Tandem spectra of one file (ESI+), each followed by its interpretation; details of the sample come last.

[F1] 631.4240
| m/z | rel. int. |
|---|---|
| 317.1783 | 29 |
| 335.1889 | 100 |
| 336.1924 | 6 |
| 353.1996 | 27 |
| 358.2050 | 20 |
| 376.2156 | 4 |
Not annotated. Elutes at 7.0 min.

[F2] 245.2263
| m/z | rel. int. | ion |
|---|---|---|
| 67.0544 | 10 | C5H7+ |
| 81.0699 | 15 | C6H9+ |
| 93.0699 | 12 | C7H9+ |
| 95.0855 | 17 | C7H11+ |
| 105.0699 | 8 | C8H9+ |
| 107.0855 | 12 | C8H11+ |
| 109.1013 | 9 | C8H13+ |
| 119.0854 | 16 | C9H11+ |
| 121.1011 | 22 | C9H13+ |
| 133.1012 | 27 | C10H13+ |
| 135.1167 | 12 | C10H15+ |
| 147.1167 | 21 | C11H15+ loss of C7H14 |
| 149.1323 | 15 | C11H17+ loss of C7H12 |
| 161.1325 | 35 | C12H17+ loss of C6H12 |
| 163.1481 | 21 | C12H19+ loss of C6H10 |
| 175.1482 | 26 | C13H19+ loss of C5H10 |
| 189.1638 | 11 | C14H21+ loss of C4H8 |
| 245.2262 | 100 | C18H29+ precursor |
Ion formula C18H29+; adduct and structure open. Confidence 1.00. Elutes at 8.2 min.

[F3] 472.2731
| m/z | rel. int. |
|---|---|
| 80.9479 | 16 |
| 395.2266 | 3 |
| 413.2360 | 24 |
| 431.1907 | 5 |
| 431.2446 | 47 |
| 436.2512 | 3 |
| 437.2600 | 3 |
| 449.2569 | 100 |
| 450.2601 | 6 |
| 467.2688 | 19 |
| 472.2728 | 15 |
No confident match or formula. Elutes at 6.8 min.

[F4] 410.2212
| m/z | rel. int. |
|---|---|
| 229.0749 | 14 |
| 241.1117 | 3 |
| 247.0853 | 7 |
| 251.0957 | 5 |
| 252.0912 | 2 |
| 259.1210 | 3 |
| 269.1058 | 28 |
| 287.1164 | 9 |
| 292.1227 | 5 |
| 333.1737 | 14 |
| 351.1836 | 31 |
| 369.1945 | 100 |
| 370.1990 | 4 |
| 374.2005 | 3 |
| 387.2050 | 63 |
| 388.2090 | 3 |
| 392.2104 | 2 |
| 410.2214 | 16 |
Not annotated. Elutes at 4.9 min.

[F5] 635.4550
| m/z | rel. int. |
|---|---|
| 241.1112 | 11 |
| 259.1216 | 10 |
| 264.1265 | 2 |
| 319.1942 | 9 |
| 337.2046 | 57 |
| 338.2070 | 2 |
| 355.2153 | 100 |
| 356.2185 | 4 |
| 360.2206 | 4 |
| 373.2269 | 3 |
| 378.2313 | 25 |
No confident match or formula. Elutes at 7.3 min.

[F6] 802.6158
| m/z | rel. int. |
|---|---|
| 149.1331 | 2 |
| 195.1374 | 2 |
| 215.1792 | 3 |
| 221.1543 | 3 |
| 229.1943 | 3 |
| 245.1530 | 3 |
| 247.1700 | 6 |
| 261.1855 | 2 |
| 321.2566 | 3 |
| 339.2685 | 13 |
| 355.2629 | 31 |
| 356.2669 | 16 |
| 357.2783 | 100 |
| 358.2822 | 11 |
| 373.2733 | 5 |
Unassigned. Elutes at 6.7 min.

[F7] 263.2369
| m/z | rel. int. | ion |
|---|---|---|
| 67.0544 | 60 | C5H7+ |
| 69.0700 | 15 | C5H9+ |
| 81.0699 | 93 | C6H9+ |
| 83.0855 | 20 | C6H11+ |
| 93.0699 | 19 | C7H9+ |
| 95.0855 | 100 | C7H11+ |
| 107.0856 | 17 | C8H11+ |
| 109.1012 | 61 | C8H13+ |
| 121.1012 | 26 | C9H13+ |
| 123.1168 | 35 | C9H15+ |
| 133.1012 | 17 | C10H13+ |
| 135.1168 | 18 | C10H15+ |
| 137.1324 | 18 | C10H17+ |
| 147.1167 | 16 | C11H15+ |
| 161.1325 | 19 | C12H17+ |
| 163.1481 | 16 | C12H19+ |
| 245.2264 | 43 | C18H29+ loss of H2O |
| 263.2368 | 77 | C18H31O+ precursor |
Ion formula C18H31O+; adduct and structure open. Class: Fatty Acyls. Confidence 1.00. Elutes at 8.1 min.

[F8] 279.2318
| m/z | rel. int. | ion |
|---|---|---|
| 67.0544 | 56 | C5H7+ |
| 69.0700 | 14 | C5H9+ |
| 71.0856 | 76 | C5H11+ |
| 81.0699 | 100 | C6H9+ |
| 93.0700 | 13 | C7H9+ |
| 95.0855 | 76 | C7H11+ |
| 99.0804 | 81 | C6H11O+ |
| 107.0855 | 15 | C8H11+ |
| 109.1012 | 37 | C8H13+ |
| 121.1012 | 19 | C9H13+ |
| 123.1168 | 23 | C9H15+ |
| 135.1168 | 23 | C10H15+ |
| 137.1325 | 20 | C10H17+ |
| 147.1168 | 57 | C11H15+ |
| 165.1274 | 28 | C11H17O+ |
| 243.2111 | 14 | C18H27+ loss of 2 H2O |
| 261.2212 | 20 | C18H29O+ loss of H2O |
| 279.2316 | 42 | C18H31O2+ precursor |
Ion formula C18H31O2+; adduct and structure open. Class: Fatty Acyls. Confidence 1.00. Elutes at 7.6 min.

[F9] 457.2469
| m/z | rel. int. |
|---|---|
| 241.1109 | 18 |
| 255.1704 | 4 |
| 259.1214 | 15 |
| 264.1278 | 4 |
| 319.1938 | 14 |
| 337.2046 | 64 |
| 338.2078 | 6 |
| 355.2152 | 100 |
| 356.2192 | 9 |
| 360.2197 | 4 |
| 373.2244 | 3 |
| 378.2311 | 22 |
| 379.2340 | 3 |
Unassigned. Elutes at 6.9 min.

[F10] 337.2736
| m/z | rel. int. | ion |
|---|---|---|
| 55.0546 | 26 | C4H7+ |
| 57.0338 | 32 | C3H5O+ |
| 67.0544 | 66 | C5H7+ |
| 69.0700 | 58 | C5H9+ |
| 81.0699 | 100 | C6H9+ |
| 83.0855 | 49 | C6H11+ |
| 93.0699 | 24 | C7H9+ |
| 95.0855 | 92 | C7H11+ |
| 97.1012 | 31 | C7H13+ |
| 107.0854 | 19 | C8H11+ |
| 109.1012 | 56 | C8H13+ |
| 121.1012 | 22 | C9H13+ |
| 123.1169 | 25 | C9H15+ |
| 133.1012 | 15 | C10H13+ |
| 135.1168 | 14 | C10H15+ |
| 137.1323 | 13 | C10H17+ |
| 263.2368 | 17 | C18H31O+ loss of C3H6O2 |
| 337.2735 | 69 | C21H37O3+ precursor |
Ion formula C21H37O3+; adduct and structure open. Confidence 1.00. Elutes at 8.1 min.

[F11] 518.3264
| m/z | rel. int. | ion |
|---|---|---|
| 107.0856 | 7 | C8H11+ |
| 136.0757 | 50 | C8H10NO+ |
| 159.1170 | 7 | C12H15+ |
| 165.0547 | 45 | C9H9O3+ |
| 182.0812 | 100 | C9H12NO3+ |
| 199.1480 | 9 | C15H19+ |
| 209.1324 | 26 | C16H17+ |
| 211.1483 | 8 | C16H19+ |
| 213.1637 | 16 | C16H21+ |
| 225.1639 | 8 | C17H21+ |
| 227.1432 | 22 | C16H19O+ |
| 227.1785 | 12 | C17H23+ |
| 229.1585 | 6 | C16H21O+ |
| 264.1228 | 15 | C14H18NO4+ |
| 295.2419 | 8 |  |
| 319.2419 | 44 | C24H31+ |
| 337.2523 | 68 | C24H33O+ |
| 338.2556 | 7 |  |
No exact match. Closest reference: Tyr-DCA, CC(CCC(=O)NC(Cc1ccc(O)cc1)C(=O)O)C1CCC2C3CCC4CC(O)CCC4(C)C3CC(O)C12C ([M+H-2H2O]+ 520.3421), shifted by -2.0157 (-H2). (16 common, 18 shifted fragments) That gives C33H44NO4+. The formula is firmer than the structure. Elutes at 5.2 min.

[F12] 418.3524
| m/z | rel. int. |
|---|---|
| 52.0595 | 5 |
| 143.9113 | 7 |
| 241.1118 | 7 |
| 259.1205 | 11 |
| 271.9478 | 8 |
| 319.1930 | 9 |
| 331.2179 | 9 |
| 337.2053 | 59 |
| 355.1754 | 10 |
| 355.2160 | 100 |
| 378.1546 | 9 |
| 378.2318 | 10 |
Unassigned. Elutes at 6.9 min.

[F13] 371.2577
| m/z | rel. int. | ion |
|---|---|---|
| 145.1012 | 7 | C11H13+ |
| 147.1168 | 11 | C11H15+ |
| 161.1327 | 7 | C12H17+ |
| 197.1327 | 12 | C15H17+ |
| 199.1481 | 8 | C15H19+ |
| 213.1638 | 9 | C16H21+ |
| 225.1635 | 9 | C17H21+ |
| 227.1424 | 8 | C16H19O+ |
| 243.1380 | 52 | C16H19O2+ |
| 245.1536 | 11 | C16H21O2+ |
| 271.1692 | 8 | C18H23O2+ |
| 307.2418 | 36 | C23H31+ loss of CH2O2 + H2O |
| 317.2263 | 9 | C24H29+ loss of 3 H2O |
| 325.2524 | 14 | C23H33O+ loss of CH2O2 |
| 335.2367 | 41 | C24H31O+ loss of 2 H2O |
| 353.2474 | 100 | C24H33O2+ loss of H2O |
| 354.2501 | 13 |  |
| 371.2579 | 51 | C24H35O3+ precursor |
Ion formula C24H35O3+; adduct and structure open. Confidence 1.00. Elutes at 5.2 min.

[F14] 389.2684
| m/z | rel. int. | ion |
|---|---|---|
| 81.0699 | 9 | C6H9+ |
| 95.0855 | 16 | C7H11+ |
| 119.0854 | 10 | C9H11+ |
| 145.1013 | 15 | C11H13+ |
| 157.1008 | 12 | C12H13+ |
| 159.1167 | 14 | C12H15+ |
| 197.1325 | 10 | C15H17+ |
| 211.1479 | 17 | C16H19+ |
| 225.1638 | 13 | C17H21+ |
| 229.1585 | 12 | C16H21O+ |
| 245.1538 | 22 | C16H21O2+ |
| 247.1692 | 16 | C16H23O2+ |
| 317.2263 | 15 | C24H29+ loss of H8O4 |
| 335.2366 | 29 | C24H31O+ loss of 3 H2O |
| 353.2474 | 100 | C24H33O2+ loss of 2 H2O |
| 354.2501 | 9 |  |
| 371.2579 | 41 | C24H35O3+ loss of H2O |
| 389.2677 | 10 | C24H37O4+ precursor |
Ion formula C24H37O4+; adduct and structure open. Class: Steroids and steroid derivatives. Confidence 1.00. Elutes at 4.9 min.

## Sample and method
Study organism: Mammalia
Instrument: Q Exactive
Preparation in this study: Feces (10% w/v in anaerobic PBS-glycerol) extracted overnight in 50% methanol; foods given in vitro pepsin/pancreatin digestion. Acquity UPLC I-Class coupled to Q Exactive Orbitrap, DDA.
Extract: 50% methanol
Method: LC-MS/MS, Q Exactive, DDA
Material: in vitro digested food
Dataset: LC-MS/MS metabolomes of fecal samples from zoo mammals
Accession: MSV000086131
